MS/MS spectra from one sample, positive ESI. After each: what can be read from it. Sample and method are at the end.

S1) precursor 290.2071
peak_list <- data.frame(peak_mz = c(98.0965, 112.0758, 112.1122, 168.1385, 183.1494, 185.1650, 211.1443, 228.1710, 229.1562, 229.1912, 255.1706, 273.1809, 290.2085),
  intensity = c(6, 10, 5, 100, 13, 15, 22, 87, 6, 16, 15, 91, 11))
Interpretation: The ion is C13H28N3O4+. Likely class: Carboxylic acids and derivatives. tR 2.5 min.
Assigned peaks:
- 98.0965 C6H12N+
- 112.0758 C6H10NO+
- 112.1122 C7H14N+
- 168.1385 C10H18NO+
- 183.1494 C10H19N2O+
- 185.1650 C10H21N2O+
- 211.1443 C11H19N2O2+
- 228.1710 C11H22N3O2+
- 229.1912 C12H25N2O2+
- 255.1706 C13H23N2O3+
- 273.1809 C13H25N2O4+
- 290.2085 precursor

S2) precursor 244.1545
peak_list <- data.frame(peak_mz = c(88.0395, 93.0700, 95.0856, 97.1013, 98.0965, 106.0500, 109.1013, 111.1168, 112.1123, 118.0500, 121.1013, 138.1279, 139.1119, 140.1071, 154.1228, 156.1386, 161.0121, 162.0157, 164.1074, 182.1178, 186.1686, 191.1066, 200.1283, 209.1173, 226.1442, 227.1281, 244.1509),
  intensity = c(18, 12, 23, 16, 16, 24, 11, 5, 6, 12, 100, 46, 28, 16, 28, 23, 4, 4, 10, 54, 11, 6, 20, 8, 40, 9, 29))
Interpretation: The ion is C12H22NO4+. tR 2.5 min.
Assigned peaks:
- 88.0395 C3H6NO2+
- 93.0700 C7H9+
- 95.0856 C7H11+
- 97.1013 C7H13+
- 98.0965 C6H12N+
- 106.0500 C3H8NO3+
- 109.1013 C8H13+
- 111.1168 C8H15+
- 112.1123 C7H14N+
- 118.0500 C4H8NO3+
- 121.1013 C9H13+
- 138.1279 C9H16N+
- 139.1119 C9H15O+
- 140.1071 C8H14NO+
- 154.1228 C9H16NO+
- 156.1386 C9H18NO+
- 164.1074 C10H14NO+
- 182.1178 C10H16NO2+
- 191.1066 C12H15O2+
- 200.1283 C10H18NO3+
- 209.1173 C12H17O3+
- 226.1442 C12H20NO3+
- 227.1281 C12H19O4+

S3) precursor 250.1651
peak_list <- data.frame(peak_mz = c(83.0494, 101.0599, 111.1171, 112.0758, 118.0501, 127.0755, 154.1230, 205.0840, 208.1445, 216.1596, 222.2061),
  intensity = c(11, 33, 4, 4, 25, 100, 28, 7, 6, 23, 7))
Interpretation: The ion is C11H24NO5+. tR 2.5 min.
Assigned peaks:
- 83.0494 C5H7O+
- 101.0599 C5H9O2+
- 111.1171 C8H15+
- 127.0755 C7H11O2+
- 154.1230 C9H16NO+

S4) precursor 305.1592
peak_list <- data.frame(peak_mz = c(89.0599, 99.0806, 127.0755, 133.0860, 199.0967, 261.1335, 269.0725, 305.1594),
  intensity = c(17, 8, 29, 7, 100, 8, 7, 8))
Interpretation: Ion formula probably C14H25O7+. tR 2.5 min.
Assigned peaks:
- 89.0599 C4H9O2+
- 99.0806 C6H11O+
- 127.0755 C7H11O2+
- 133.0860 C6H13O3+
- 199.0967 C10H15O4+
- 261.1335 C12H21O6+
- 305.1594 precursor

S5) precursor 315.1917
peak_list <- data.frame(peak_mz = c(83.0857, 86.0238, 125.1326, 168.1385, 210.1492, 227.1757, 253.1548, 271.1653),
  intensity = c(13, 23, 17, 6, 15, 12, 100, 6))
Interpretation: Ion C15H27N2O5+, likely [M+H]+ of C15H26N2O5; structure open. tR 2.6 min.
Assigned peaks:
- 83.0857 C6H11+
- 86.0238 C3H4NO2+
- 125.1326 C9H17+
- 168.1385 C10H18NO+
- 210.1492 C12H20NO2+
- 227.1757 C12H23N2O2+
- 253.1548 C13H21N2O3+
- 271.1653 C13H23N2O4+

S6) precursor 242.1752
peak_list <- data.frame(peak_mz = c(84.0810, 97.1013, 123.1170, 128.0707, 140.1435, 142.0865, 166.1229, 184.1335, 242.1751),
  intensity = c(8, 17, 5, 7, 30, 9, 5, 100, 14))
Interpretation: Ion C13H24NO3+, likely [M+H]+ of C13H23NO3; structure open. tR 2.7 min.
Assigned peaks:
- 84.0810 C5H10N+
- 97.1013 C7H13+
- 123.1170 C9H15+
- 128.0707 C6H10NO2+
- 140.1435 C9H18N+
- 142.0865 C7H12NO2+
- 166.1229 C10H16NO+
- 184.1335 C10H18NO2+
- 242.1751 precursor

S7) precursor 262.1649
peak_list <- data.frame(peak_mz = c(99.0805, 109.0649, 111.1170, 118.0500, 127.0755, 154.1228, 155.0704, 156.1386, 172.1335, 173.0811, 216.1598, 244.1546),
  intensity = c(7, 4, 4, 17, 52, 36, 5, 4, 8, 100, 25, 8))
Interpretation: The ion is C12H24NO5+. tR 2.7 min.
Assigned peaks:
- 99.0805 C6H11O+
- 109.0649 C7H9O+
- 111.1170 C8H15+
- 118.0500 C4H8NO3+
- 127.0755 C7H11O2+
- 154.1228 C9H16NO+
- 156.1386 C9H18NO+
- 172.1335 C9H18NO2+
- 173.0811 C8H13O4+
- 216.1598 C11H22NO3+
- 244.1546 C12H22NO4+

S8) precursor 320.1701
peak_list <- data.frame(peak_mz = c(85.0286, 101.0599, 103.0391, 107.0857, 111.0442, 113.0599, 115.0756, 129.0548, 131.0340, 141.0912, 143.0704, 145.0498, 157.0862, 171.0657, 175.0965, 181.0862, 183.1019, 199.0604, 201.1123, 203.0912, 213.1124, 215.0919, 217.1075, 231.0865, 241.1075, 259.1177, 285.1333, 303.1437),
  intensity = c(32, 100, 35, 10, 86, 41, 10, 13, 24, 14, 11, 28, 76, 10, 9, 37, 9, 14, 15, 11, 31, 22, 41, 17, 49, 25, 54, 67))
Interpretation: The ion is C14H26NO7+. tR 2.7 min.
Assigned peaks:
- 85.0286 C4H5O2+
- 101.0599 C5H9O2+
- 103.0391 C4H7O3+
- 107.0857 C8H11+
- 111.0442 C6H7O2+
- 113.0599 C6H9O2+
- 115.0756 C6H11O2+
- 129.0548 C6H9O3+
- 131.0340 C5H7O4+
- 141.0912 C8H13O2+
- 143.0704 C7H11O3+
- 145.0498 C6H9O4+
- 157.0862 C8H13O3+
- 171.0657 C8H11O4+
- 175.0965 C8H15O4+
- 183.1019 C10H15O3+
- 201.1123 C10H17O4+
- 203.0912 C9H15O5+
- 213.1124 C11H17O4+
- 215.0919 C10H15O5+
- 217.1075 C10H17O5+
- 231.0865 C10H15O6+
- 241.1075 C12H17O5+
- 259.1177 C12H19O6+
- 285.1333 C14H21O6+
- 303.1437 C14H23O7+

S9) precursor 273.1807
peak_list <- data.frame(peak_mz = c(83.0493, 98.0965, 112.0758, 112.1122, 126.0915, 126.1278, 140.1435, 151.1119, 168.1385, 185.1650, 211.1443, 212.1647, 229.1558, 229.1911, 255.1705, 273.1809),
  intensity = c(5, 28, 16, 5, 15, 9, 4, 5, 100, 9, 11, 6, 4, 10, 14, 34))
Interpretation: The ion is C13H25N2O4+. tR 2.7 min.
Assigned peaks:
- 83.0493 C5H7O+
- 98.0965 C6H12N+
- 112.0758 C6H10NO+
- 112.1122 C7H14N+
- 126.0915 C7H12NO+
- 126.1278 C8H16N+
- 140.1435 C9H18N+
- 151.1119 C10H15O+
- 168.1385 C10H18NO+
- 185.1650 C10H21N2O+
- 211.1443 C11H19N2O2+
- 212.1647 C12H22NO2+
- 229.1558 C11H21N2O3+
- 229.1911 C12H25N2O2+
- 255.1705 C13H23N2O3+
- 273.1809 precursor

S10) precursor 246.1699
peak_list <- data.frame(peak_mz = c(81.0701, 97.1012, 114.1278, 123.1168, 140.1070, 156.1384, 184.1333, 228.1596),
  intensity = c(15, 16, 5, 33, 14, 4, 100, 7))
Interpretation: The ion is C12H24NO4+. Likely class: Carboxylic acids and derivatives. tR 2.7 min.
Assigned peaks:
- 81.0701 C6H9+
- 97.1012 C7H13+
- 114.1278 C7H16N+
- 123.1168 C9H15+
- 140.1070 C8H14NO+
- 156.1384 C9H18NO+
- 184.1333 C10H18NO2+
- 228.1596 C12H22NO3+

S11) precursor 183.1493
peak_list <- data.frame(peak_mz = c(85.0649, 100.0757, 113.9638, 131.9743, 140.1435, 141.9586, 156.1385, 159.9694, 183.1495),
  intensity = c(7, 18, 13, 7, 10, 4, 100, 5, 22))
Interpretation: Ion C10H19N2O+, likely [M+H]+ of C10H18N2O; structure open. tR 2.7 min.
Assigned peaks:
- 85.0649 C5H9O+
- 100.0757 C5H10NO+
- 140.1435 C9H18N+
- 156.1385 C9H18NO+
- 183.1495 precursor

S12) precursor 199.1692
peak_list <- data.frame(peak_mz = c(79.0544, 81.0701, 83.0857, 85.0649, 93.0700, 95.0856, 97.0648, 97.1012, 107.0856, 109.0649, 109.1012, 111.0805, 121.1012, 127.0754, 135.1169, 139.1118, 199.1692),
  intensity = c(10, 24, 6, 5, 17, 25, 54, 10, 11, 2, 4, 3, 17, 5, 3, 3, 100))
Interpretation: The ion is C12H23O2+. tR 2.7 min.
Assigned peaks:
- 79.0544 C6H7+
- 81.0701 C6H9+
- 83.0857 C6H11+
- 85.0649 C5H9O+
- 93.0700 C7H9+
- 95.0856 C7H11+
- 97.0648 C6H9O+
- 97.1012 C7H13+
- 107.0856 C8H11+
- 109.0649 C7H9O+
- 109.1012 C8H13+
- 111.0805 C7H11O+
- 121.1012 C9H13+
- 127.0754 C7H11O2+
- 135.1169 C10H15+
- 139.1118 C9H15O+
- 199.1692 precursor

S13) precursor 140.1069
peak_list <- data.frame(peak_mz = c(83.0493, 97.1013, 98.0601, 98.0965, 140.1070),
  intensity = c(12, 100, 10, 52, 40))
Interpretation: The ion is C8H14NO+. tR 2.8 min.
Assigned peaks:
- 83.0493 C5H7O+
- 97.1013 C7H13+
- 98.0601 C5H8NO+
- 98.0965 C6H12N+
- 140.1070 precursor

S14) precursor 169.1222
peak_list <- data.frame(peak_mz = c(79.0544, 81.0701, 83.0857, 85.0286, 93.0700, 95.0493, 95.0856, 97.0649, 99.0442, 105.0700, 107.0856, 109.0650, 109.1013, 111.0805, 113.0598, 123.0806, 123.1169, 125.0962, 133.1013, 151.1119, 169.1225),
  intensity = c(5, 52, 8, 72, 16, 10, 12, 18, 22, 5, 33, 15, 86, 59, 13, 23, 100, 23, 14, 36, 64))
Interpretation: The ion is C10H17O2+. tR 2.8 min.
Assigned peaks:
- 79.0544 C6H7+
- 81.0701 C6H9+
- 83.0857 C6H11+
- 85.0286 C4H5O2+
- 93.0700 C7H9+
- 95.0493 C6H7O+
- 95.0856 C7H11+
- 97.0649 C6H9O+
- 99.0442 C5H7O2+
- 105.0700 C8H9+
- 107.0856 C8H11+
- 109.0650 C7H9O+
- 109.1013 C8H13+
- 111.0805 C7H11O+
- 113.0598 C6H9O2+
- 123.0806 C8H11O+
- 123.1169 C9H15+
- 125.0962 C8H13O+
- 133.1013 C10H13+
- 151.1119 C10H15O+
- 169.1225 precursor

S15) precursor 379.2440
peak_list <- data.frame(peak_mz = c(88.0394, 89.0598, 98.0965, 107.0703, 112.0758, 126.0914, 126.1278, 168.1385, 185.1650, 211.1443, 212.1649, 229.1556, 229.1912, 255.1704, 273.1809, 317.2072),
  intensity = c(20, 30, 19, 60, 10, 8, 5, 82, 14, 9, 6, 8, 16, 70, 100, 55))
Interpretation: Ion C17H35N2O7+, likely [M+H]+ of C17H34N2O7; structure open. Likely class: Carboxylic acids and derivatives. tR 2.8 min.
Assigned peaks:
- 88.0394 C3H6NO2+
- 89.0598 C4H9O2+
- 98.0965 C6H12N+
- 107.0703 C4H11O3+
- 112.0758 C6H10NO+
- 126.0914 C7H12NO+
- 126.1278 C8H16N+
- 168.1385 C10H18NO+
- 185.1650 C10H21N2O+
- 212.1649 C12H22NO2+
- 229.1556 C11H21N2O3+
- 229.1912 C12H25N2O2+
- 273.1809 C13H25N2O4+
- 317.2072 C15H29N2O5+

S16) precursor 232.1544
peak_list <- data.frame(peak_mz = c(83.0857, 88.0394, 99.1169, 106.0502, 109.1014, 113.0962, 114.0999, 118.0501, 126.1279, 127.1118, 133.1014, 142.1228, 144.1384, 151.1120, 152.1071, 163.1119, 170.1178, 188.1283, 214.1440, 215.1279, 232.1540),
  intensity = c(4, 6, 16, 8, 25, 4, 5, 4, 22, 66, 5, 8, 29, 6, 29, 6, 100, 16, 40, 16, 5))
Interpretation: The ion is C11H22NO4+. tR 2.8 min.
Assigned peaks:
- 83.0857 C6H11+
- 88.0394 C3H6NO2+
- 99.1169 C7H15+
- 106.0502 C3H8NO3+
- 109.1014 C8H13+
- 113.0962 C7H13O+
- 118.0501 C4H8NO3+
- 126.1279 C8H16N+
- 127.1118 C8H15O+
- 133.1014 C10H13+
- 142.1228 C8H16NO+
- 144.1384 C8H18NO+
- 151.1120 C10H15O+
- 152.1071 C9H14NO+
- 170.1178 C9H16NO2+
- 188.1283 C9H18NO3+
- 214.1440 C11H20NO3+
- 215.1279 C11H19O4+
- 232.1540 precursor

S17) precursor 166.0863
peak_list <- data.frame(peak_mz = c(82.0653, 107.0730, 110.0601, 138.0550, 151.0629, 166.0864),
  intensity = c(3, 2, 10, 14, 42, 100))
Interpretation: The ion is C9H12NO2+. tR 2.8 min.
Assigned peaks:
- 82.0653 C5H8N+
- 110.0601 C6H8NO+
- 138.0550 C7H8NO2+
- 151.0629 C8H9NO2+•
- 166.0864 precursor

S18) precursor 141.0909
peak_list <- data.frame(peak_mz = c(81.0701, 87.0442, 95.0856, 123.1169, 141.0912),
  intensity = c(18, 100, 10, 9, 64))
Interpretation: The ion is C8H13O2+. tR 2.8 min.
Assigned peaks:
- 81.0701 C6H9+
- 87.0442 C4H7O2+
- 95.0856 C7H11+
- 141.0912 precursor

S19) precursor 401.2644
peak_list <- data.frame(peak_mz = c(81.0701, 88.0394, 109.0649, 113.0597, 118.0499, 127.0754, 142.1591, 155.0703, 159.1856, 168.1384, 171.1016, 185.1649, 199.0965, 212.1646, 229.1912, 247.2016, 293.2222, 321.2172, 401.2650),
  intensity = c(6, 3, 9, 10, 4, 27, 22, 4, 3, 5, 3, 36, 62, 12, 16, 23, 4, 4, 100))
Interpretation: Ion C20H37N2O6+, likely [M+H]+ of C20H36N2O6; structure open. tR 2.9 min.
Assigned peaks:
- 81.0701 C6H9+
- 88.0394 C3H6NO2+
- 109.0649 C7H9O+
- 113.0597 C6H9O2+
- 118.0499 C4H8NO3+
- 127.0754 C7H11O2+
- 142.1591 C9H20N+
- 155.0703 C8H11O3+
- 159.1856 C9H23N2+
- 168.1384 C10H18NO+
- 171.1016 C9H15O3+
- 185.1649 C10H21N2O+
- 199.0965 C10H15O4+
- 212.1646 C12H22NO2+
- 229.1912 C12H25N2O2+
- 247.2016 C12H27N2O3+
- 293.2222 C17H29N2O2+
- 321.2172 C18H29N2O3+
- 401.2650 precursor

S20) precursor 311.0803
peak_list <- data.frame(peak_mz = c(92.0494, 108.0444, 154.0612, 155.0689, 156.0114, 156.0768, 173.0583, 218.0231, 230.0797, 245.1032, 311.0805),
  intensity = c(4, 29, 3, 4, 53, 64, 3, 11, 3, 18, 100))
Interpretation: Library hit: Sulfadimethoxine; C12H14N4O4S; [M+H]+; COc1cc(NS(=O)(=O)c2ccc(N)cc2)nc(OC)n1. No standard was run, so an isomer is possible. Belongs to Benzenoids > Benzene and substituted derivatives. tR 2.9 min.
Assigned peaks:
- 92.0494 C6H6N+ (piece *c1ccc(N)cc1)
- 108.0444 C6H6NO+
- 154.0612 C6H8N3O2+ (piece *Nc1cc(OC)nc(OC)n1)
- 156.0114 C6H6NO2S+ (piece *S(=O)(=O)c1ccc(N)cc1)
- 156.0768 C6H10N3O2+ (piece *Nc1cc(OC)nc(OC)n1)
- 218.0231 C6H8N3O4S+ (piece *S(=O)(=O)Nc1cc(OC)nc(OC)n1)
- 245.1032 C12H13N4O2+
- 311.0805 precursor

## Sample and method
Organism or sample type: Homo sapiens
MS platform: Q Exactive
Clinical group: no disease reported
Extract: methanol-water (1:1)
Method: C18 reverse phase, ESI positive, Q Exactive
Material: tooth powder
Dataset: phase2 1000 teeth
